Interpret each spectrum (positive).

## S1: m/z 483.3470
131.0844	33 C10H11+
133.1006	25 C10H13+
135.1173	27 C10H15+
161.0966	46 C11H13O+
181.0958	22
187.1473	29 C14H19+
189.0550	26 C11H9O3+
189.1642	23 C14H21+
196.1142	30
203.1775	23
252.1736	55
253.1801	22 C15H25O3+
259.0945	47
363.2686	100 C26H35O+
381.2810	74
465.3359	32 C31H45O3+ (loss of H2O)
481.2916	29
483.3475	75 precursor
Result: The ion is C31H47O4+. It comes off at 557 s.

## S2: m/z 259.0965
161.0596	2 C10H9O2+ (loss of C5H6O2)
177.0532	2
189.0543	5 C11H9O3+ (loss of C4H6O)
201.0542	5 C12H9O3+ (loss of C3H6O)
202.0242	2
203.0314	2
205.0498	8 C11H9O4+ (loss of C4H6)
213.0532	4
217.0494	5 C12H9O4+ (loss of C3H6)
217.0852	2 C13H13O3+ (loss of C2H2O)
218.0555	2
226.0604	2
227.0696	10 C14H11O3+ (loss of CH4O)
229.0486	27 C13H9O4+ (loss of C2H6)
230.0527	5
243.0649	3 C14H11O4+ (loss of CH4)
244.0709	4
259.0964	100 precursor
Result: Ion C15H15O4+, likely [M+H]+ of C15H14O4; structure open. Class: Coumarins and derivatives. It comes off at 550 s.
Possible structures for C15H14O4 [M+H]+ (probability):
- Xanthoxyletin, COc1c2c(cc3oc(=O)ccc13)OC(C)(C)C=C2 (24%)
- 5-Methoxyseselin, COc1cc2c(c3oc(=O)ccc13)C=CC(C)(C)O2 (7%)
- none of these (69%)

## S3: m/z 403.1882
319.0944	5 C18H16NaO4+ (loss of C6H12)
334.1185	46
335.1257	100 C19H20NaO4+ (loss of C5H8)
336.1292	15
403.1884	89 precursor
Result: Ion C24H28NaO4+, likely [M+Na]+ of C24H28O4; structure open. It comes off at 551 s.
Possible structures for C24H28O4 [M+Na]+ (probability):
- Ponfolin, C=CC(C)(C)Oc1c2c(c(C(C)(C)C=C)c3oc(=O)ccc13)OC(C)(C)C=C2 (26%)
- Clausarin, C=CC(C)(C)c1cc2c(O)c3c(c(C(C)(C)C=C)c2oc1=O)OC(C)(C)C=C3 (4%)
- none of these (70%)

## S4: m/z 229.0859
115.0545	2 C9H7+
129.0695	1 C10H9+
131.0487	3 C9H7O+ (loss of C5H6O2)
147.0432	2 C9H7O2+ (loss of C5H6O)
155.0847	1 C12H11+ (loss of C2H2O3)
159.0438	5 C10H7O2+ (loss of C4H6O)
173.0954	1 C12H13O+ (loss of C2O2)
175.0393	12 C10H7O3+ (loss of C4H6)
176.0434	1
185.0594	2 C12H9O2+ (loss of C2H4O)
186.0670	1 C12H10O2+•
187.0388	6 C11H7O3+ (loss of C3H6)
187.0754	1 C12H11O2+ (loss of C2H2O)
201.0544	2 C12H9O3+ (loss of C2H4)
211.0757	3 C14H11O2+ (loss of H2O)
213.0543	8 C13H9O3+ (loss of CH4)
214.0619	7 C13H10O3+•
229.0859	100 precursor
Result: Ion C14H13O3+, likely [M+H]+ of C14H12O3; structure open. It comes off at 556 s.
Possible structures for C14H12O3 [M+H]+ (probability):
- Seselin, CC1(C)C=Cc2c(ccc3ccc(=O)oc23)O1 (19%)
- Xanthyletin, CC1(C)C=Cc2cc3ccc(=O)oc3cc2O1 (11%)
- none of these (70%)

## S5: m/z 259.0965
161.0607	2
177.0544	2 C10H9O3+ (loss of C5H6O)
189.0547	4 C11H9O3+ (loss of C4H6O)
201.0551	3 C12H9O3+ (loss of C3H6O)
202.0247	2
203.0336	2 C11H7O4+ (loss of C4H8)
205.0495	7 C11H9O4+ (loss of C4H6)
213.0549	2 C13H9O3+ (loss of C2H6O)
217.0491	6 C12H9O4+ (loss of C3H6)
217.0855	2 C13H13O3+ (loss of C2H2O)
226.0621	2
227.0705	10 C14H11O3+ (loss of CH4O)
229.0495	23 C13H9O4+ (loss of C2H6)
229.0840	1
230.0544	3
243.0659	2
244.0717	3 C14H12O4+•
259.0972	100 precursor
Result: Ion C15H15O4+, likely [M+H]+ of C15H14O4; structure open. Class: Coumarins and derivatives. It comes off at 547 s.
Possible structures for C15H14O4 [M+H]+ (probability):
- Xanthoxyletin, COc1c2c(cc3oc(=O)ccc13)OC(C)(C)C=C2 (24%)
- 5-Methoxyseselin, COc1cc2c(c3oc(=O)ccc13)C=CC(C)(C)O2 (7%)
- none of these (69%)

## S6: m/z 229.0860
131.0486	3 C9H7O+ (loss of C5H6O2)
147.0433	2 C9H7O2+ (loss of C5H6O)
155.0854	1 C12H11+ (loss of C2H2O3)
159.0438	5 C10H7O2+ (loss of C4H6O)
173.0589	2 C11H9O2+ (loss of C3H4O)
173.0964	1 C12H13O+ (loss of C2O2)
175.0387	12 C10H7O3+ (loss of C4H6)
176.0421	1
183.0799	1 C13H11O+ (loss of CH2O2)
185.0592	2 C12H9O2+ (loss of C2H4O)
187.0397	5
187.0749	1 C12H11O2+ (loss of C2H2O)
201.0544	3 C12H9O3+ (loss of C2H4)
201.0907	2 C13H13O2+ (loss of CO)
211.0747	3 C14H11O2+ (loss of H2O)
213.0544	7 C13H9O3+ (loss of CH4)
214.0616	6 C13H10O3+•
229.0862	100 precursor
Result: The ion is C14H13O3+. Class: Coumarins and derivatives. It comes off at 549 s.

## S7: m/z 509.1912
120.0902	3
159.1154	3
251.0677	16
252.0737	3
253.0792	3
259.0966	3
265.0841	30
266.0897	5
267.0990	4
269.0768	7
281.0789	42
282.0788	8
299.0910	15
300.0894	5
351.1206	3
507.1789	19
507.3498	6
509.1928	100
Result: No annotation. It comes off at 539 s.

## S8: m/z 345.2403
81.0308	52 C3H6NaO+
81.0699	4 C6H9+
82.0349	7
107.0829	6
121.1025	6
125.0578	46 C5H10NaO2+
141.0247	4
147.1166	4 C11H15+
159.1173	7 C12H15+
163.1469	9 C12H19+
183.0949	6
189.0553	4
203.1737	4
243.1718	80 C15H24NaO+
244.1755	11
308.0979	9
343.2239	73
345.2402	100 precursor
Result: The ion is C20H34NaO3+. It comes off at 536 s.
Possible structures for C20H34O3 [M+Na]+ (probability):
- CC(C)CC(=O)OC1CC(C)(C)C2CCC3(C)CC12CCC3O (6%)
- CC(C)CC(=O)OC1CC2(C)OC(C)(C)C1CC1C(C)CCC12 (6%)
- CC1=CCC2(C)CCC(O)(C(C)C)C2C(OC(=O)CC(C)C)C1 (4%)
- none of these (84%)

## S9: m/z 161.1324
81.0716	5
82.0749	2
91.0534	6 C7H7+ (loss of C5H10)
93.0689	3 C7H9+ (loss of C5H8)
95.0853	12 C7H11+ (loss of C5H6)
105.0699	17 C8H9+ (loss of C4H8)
107.0093	3
107.0848	15 C8H11+ (loss of C4H6)
119.0851	14 C9H11+ (loss of C3H6)
121.1008	3 C9H13+ (loss of C3H4)
129.9608	2
133.0984	6
134.1058	2
135.1230	3
146.1068	3
147.1173	3 C11H15+ (loss of CH2)
152.0330	2
161.1321	100 precursor
Result: The ion is C12H17+. It comes off at 542 s.

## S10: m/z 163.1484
81.0697	36 C6H9+ (loss of C6H10)
83.0852	3 C6H11+ (loss of C6H8)
91.0534	4 C7H7+ (loss of C5H12)
93.0683	7
94.0085	4
95.0846	7 C7H11+ (loss of C5H8)
107.0851	55 C8H11+ (loss of C4H8)
108.0869	2
121.1035	4
128.0631	4
133.0520	4
133.1019	4 C10H13+ (loss of C2H6)
134.0181	4
134.1094	5
135.1109	4
161.0362	8
163.1480	100 precursor
Result: The ion is C12H19+. It comes off at 549 s.

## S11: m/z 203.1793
81.0697	11 C6H9+
93.0679	3
95.0849	19 C7H11+
105.0705	5 C8H9+ (loss of C7H14)
107.0883	5
109.1000	7 C8H13+ (loss of C7H10)
119.0853	12 C9H11+ (loss of C6H12)
121.1012	16 C9H13+ (loss of C6H10)
123.1188	8
133.1004	8 C10H13+ (loss of C5H10)
135.1203	6
147.1178	16
148.1190	5
149.1324	10 C11H17+ (loss of C4H6)
161.1312	6
163.1469	6 C12H19+ (loss of C3H4)
178.0575	6
203.1798	100 precursor
Result: The ion is C15H23+. It comes off at 531 s.

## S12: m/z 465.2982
127.0149	4 C2H8O4P+
155.0092	6 C3H8O5P+
183.0416	16 C5H12O5P+
201.0540	4
243.1017	9
339.2901	100 C21H39O3+
340.2913	16
341.2972	4
Result: Ion C23H46O7P+, likely [M+H]+ of C23H45O7P; structure open. Class: Glycerophospholipids. It comes off at 532 s.
Possible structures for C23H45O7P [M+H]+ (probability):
- CCCCCCCCC=CCCCCCCCC(=O)OCC(O)COP(=O)(O)OCC (48%)
- CCCCCCCCC=CCCCCCCCC(=O)OCC(O)COP(=O)(OC)OC (19%)
- none of these (33%)

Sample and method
Source: Citrus sinensis
Acquired on: maXis 4G
Preparation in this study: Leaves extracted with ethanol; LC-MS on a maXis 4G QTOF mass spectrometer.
Extract: ethanol
Material: leaf
Method: maXis 4G LC-MS
Title: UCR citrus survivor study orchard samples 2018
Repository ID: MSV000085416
